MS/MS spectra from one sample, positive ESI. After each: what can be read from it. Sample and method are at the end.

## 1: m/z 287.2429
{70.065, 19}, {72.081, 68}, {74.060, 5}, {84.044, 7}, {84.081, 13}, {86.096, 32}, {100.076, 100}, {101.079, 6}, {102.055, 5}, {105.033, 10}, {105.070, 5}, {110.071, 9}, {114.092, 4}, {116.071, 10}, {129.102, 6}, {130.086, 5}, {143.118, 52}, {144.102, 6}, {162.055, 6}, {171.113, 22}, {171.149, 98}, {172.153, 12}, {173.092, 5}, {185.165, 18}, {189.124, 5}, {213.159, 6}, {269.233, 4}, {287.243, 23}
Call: Likely formula C14H30N4O2 ([M+H]+, ion C14H31N4O2+). It comes off at 0.9 min.
Assigned peaks: m/z 70.065 C4H8N+ | m/z 72.081 C4H10N+ | m/z 74.060 C3H8NO+ | m/z 84.044 C4H6NO+ | m/z 84.081 C5H10N+ | m/z 86.096 C5H12N+ | m/z 100.076 C5H10NO+ | m/z 102.055 C4H8NO2+ | m/z 105.033 C7H5O+ | m/z 105.070 C8H9+ | m/z 110.071 C5H8N3+ | m/z 116.071 C5H10NO2+ | m/z 129.102 C6H13N2O+ | m/z 130.086 C6H12NO2+ | m/z 143.118 C7H15N2O+ | m/z 144.102 C7H14NO2+ | m/z 171.113 C8H15N2O2+ | m/z 171.149 C9H19N2O+ | m/z 185.165 C10H21N2O+ | m/z 213.159 C11H21N2O2+ (C3H10N2 lost) | m/z 269.233 C14H29N4O+ (H2O lost) | m/z 287.243 C14H31N4O2+ precursor
Ranked candidates for C14H30N4O2 [M+H]+: N1,N12-Diacetylspermine, CC(=O)NCCCNCCCCNCCCNC(C)=O 0.41 | CC(=O)N(CCCN)CCCCN(CCCN)C(C)=O 0.04 | not listed 0.55

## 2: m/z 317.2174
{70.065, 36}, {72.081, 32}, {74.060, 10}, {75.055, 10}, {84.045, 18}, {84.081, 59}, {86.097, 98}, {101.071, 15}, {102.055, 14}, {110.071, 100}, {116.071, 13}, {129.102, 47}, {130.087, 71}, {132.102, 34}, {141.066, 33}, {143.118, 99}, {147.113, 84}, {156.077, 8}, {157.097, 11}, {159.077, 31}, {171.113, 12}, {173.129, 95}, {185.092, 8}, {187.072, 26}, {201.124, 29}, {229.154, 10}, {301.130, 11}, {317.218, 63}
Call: Likely formula C14H28N4O4 ([M+H]+, ion C14H29N4O4+). Likely class: Polypeptides. It comes off at 1.3 min.
Assigned peaks: m/z 70.065 C4H8N+ | m/z 72.081 C4H10N+ | m/z 74.060 C3H8NO+ | m/z 75.055 C2H7N2O+ | m/z 84.045 C4H6NO+ | m/z 84.081 C5H10N+ | m/z 86.097 C5H12N+ | m/z 101.071 C4H9N2O+ | m/z 102.055 C4H8NO2+ | m/z 110.071 C5H8N3+ | m/z 116.071 C5H10NO2+ | m/z 129.102 C6H13N2O+ | m/z 130.087 C6H12NO2+ | m/z 132.102 C6H14NO2+ | m/z 141.066 C6H9N2O2+ | m/z 143.118 C7H15N2O+ | m/z 147.113 C6H15N2O2+ | m/z 156.077 C6H10N3O2+ | m/z 157.097 C7H13N2O2+ | m/z 159.077 C6H11N2O3+ | m/z 171.113 C8H15N2O2+ | m/z 173.129 C8H17N2O2+ | m/z 185.092 C8H13N2O3+ | m/z 187.072 C7H11N2O4+ | m/z 201.124 C9H17N2O3+ | m/z 229.154 C11H21N2O3+ (C3H8N2O lost) | m/z 317.218 C14H29N4O4+ precursor
Ranked candidates for C14H28N4O4 [M+H]+: isoleucylglycyllysine, CCC(C)C(N)C(=O)NCC(=O)NC(CCCCN)C(=O)O 0.06 | leucylglycyllysine, CC(C)CC(N)C(=O)NCC(=O)NC(CCCCN)C(=O)O 0.04 | not listed 0.90

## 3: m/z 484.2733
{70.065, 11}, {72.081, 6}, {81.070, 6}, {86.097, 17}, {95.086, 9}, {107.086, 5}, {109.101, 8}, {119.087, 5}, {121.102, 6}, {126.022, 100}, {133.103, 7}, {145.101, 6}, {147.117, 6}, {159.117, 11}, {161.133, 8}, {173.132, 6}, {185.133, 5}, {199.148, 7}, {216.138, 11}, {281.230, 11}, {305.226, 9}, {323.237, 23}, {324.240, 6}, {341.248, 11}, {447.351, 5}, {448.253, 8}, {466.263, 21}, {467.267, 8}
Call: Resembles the [M+H]+ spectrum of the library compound (CC(CCC(=O)NCCS(=O)(=O)O)C1CCC2C3C=CC4CC(=O)CCC4(C)C3CC(O)C12C, m/z 496.2727); the precursor differs by -C. 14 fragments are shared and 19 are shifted. So [M+H]+ of C25H41NO6S. The formula is firmer than the structure. It comes off at 2.9 min.
Assigned peaks: m/z 70.065 C4H8N+ | m/z 81.070 C6H9+ | m/z 86.097 C5H12N+ | m/z 95.086 C7H11+ | m/z 107.086 C8H11+ | m/z 109.101 C8H13+ | m/z 121.102 C9H13+ | m/z 126.022 C2H8NO3S+ | m/z 145.101 C11H13+ | m/z 147.117 C11H15+ | m/z 159.117 C12H15+ | m/z 161.133 C12H17+ | m/z 173.132 C13H17+ | m/z 185.133 C14H17+ | m/z 199.148 C15H19+ | m/z 305.226 C23H29+ | m/z 323.237 C23H31O+ | m/z 341.248 C23H33O2+ | m/z 448.253 C25H38NO4S+ (2 H2O lost) | m/z 466.263 C25H40NO5S+ (H2O lost)

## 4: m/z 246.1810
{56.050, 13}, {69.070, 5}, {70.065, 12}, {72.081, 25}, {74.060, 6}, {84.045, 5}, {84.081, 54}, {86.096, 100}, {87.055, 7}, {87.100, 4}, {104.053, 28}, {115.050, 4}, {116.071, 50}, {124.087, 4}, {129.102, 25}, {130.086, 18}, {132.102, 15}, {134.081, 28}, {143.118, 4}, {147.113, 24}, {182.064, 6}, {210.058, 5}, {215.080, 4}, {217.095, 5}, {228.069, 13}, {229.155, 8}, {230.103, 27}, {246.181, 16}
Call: Likely formula C11H23N3O3 ([M+H]+, ion C11H24N3O3+). Likely class: Carboxylic acids and derivatives. It comes off at 1.0 min.
Assigned peaks: m/z 56.050 C3H6N+ | m/z 69.070 C5H9+ | m/z 70.065 C4H8N+ | m/z 72.081 C4H10N+ | m/z 74.060 C3H8NO+ | m/z 84.045 C4H6NO+ | m/z 84.081 C5H10N+ | m/z 86.096 C5H12N+ | m/z 87.055 C3H7N2O+ | m/z 115.050 C4H7N2O2+ | m/z 116.071 C5H10NO2+ | m/z 124.087 C6H10N3+ | m/z 129.102 C6H13N2O+ | m/z 130.086 C6H12NO2+ | m/z 132.102 C6H14NO2+ | m/z 134.081 C5H12NO3+ | m/z 147.113 C6H15N2O2+ (C5H9NO lost) | m/z 229.155 C11H21N2O3+ (NH3 lost) | m/z 246.181 C11H24N3O3+ precursor
Ranked candidates for C11H23N3O3 [M+H]+: Lysylvaline, CC(C)C(NC(=O)C(N)CCCCN)C(=O)O 0.08 | 2-[[(2S)-2,5-diaminopentanoyl]amino]-3-methylpentanoic acid, CCC(C)C(NC(=O)C(N)CCCN)C(=O)O (in silico) 0.05 | Valyllysine, CC(C)C(N)C(=O)NC(CCCCN)C(=O)O 0.04 | not listed 0.83

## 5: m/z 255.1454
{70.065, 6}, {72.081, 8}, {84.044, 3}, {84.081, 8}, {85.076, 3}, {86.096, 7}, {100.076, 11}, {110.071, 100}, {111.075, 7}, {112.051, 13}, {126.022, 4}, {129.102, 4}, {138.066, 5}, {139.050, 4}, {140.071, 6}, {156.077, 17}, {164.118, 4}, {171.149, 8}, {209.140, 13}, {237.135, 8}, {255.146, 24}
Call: Likely formula C11H18N4O3 ([M+H]+, ion C11H19N4O3+). Likely class: Carboxylic acids and derivatives. It comes off at 0.9 min.
Assigned peaks: m/z 70.065 C4H8N+ | m/z 72.081 C4H10N+ | m/z 84.081 C5H10N+ | m/z 86.096 C5H12N+ | m/z 100.076 C5H10NO+ | m/z 110.071 C5H8N3+ | m/z 112.051 C4H6N3O+ | m/z 138.066 C6H8N3O+ | m/z 139.050 C6H7N2O2+ | m/z 140.071 C7H10NO2+ | m/z 156.077 C6H10N3O2+ (C5H9NO lost) | m/z 171.149 C9H19N2O+ (C2N2O2 lost) | m/z 209.140 C10H17N4O+ (CH2O2 lost) | m/z 237.135 C11H17N4O2+ (H2O lost) | m/z 255.146 C11H19N4O3+ precursor
Ranked candidates for C11H18N4O3 [M+H]+: valylhistidine, CC(C)C(N)C(=O)NC(Cc1cnc[nH]1)C(=O)O 0.30 | not listed 0.70

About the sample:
Source: Mus musculus
MS platform: Q-Exactive
Preparation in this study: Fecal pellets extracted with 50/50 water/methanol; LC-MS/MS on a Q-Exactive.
This injection: genotype: LDLR knockout; dose: 8 weeks; material: feces; time: collection 13; setting: On counter; medium: high-fat diet; extract: 50/50 water/methanol; treatment: room air control; latitude and longitude as deposited: 32.84 N, 117.26 W; cage: 3
Title: Mouse Fecal Metabolites
Accession: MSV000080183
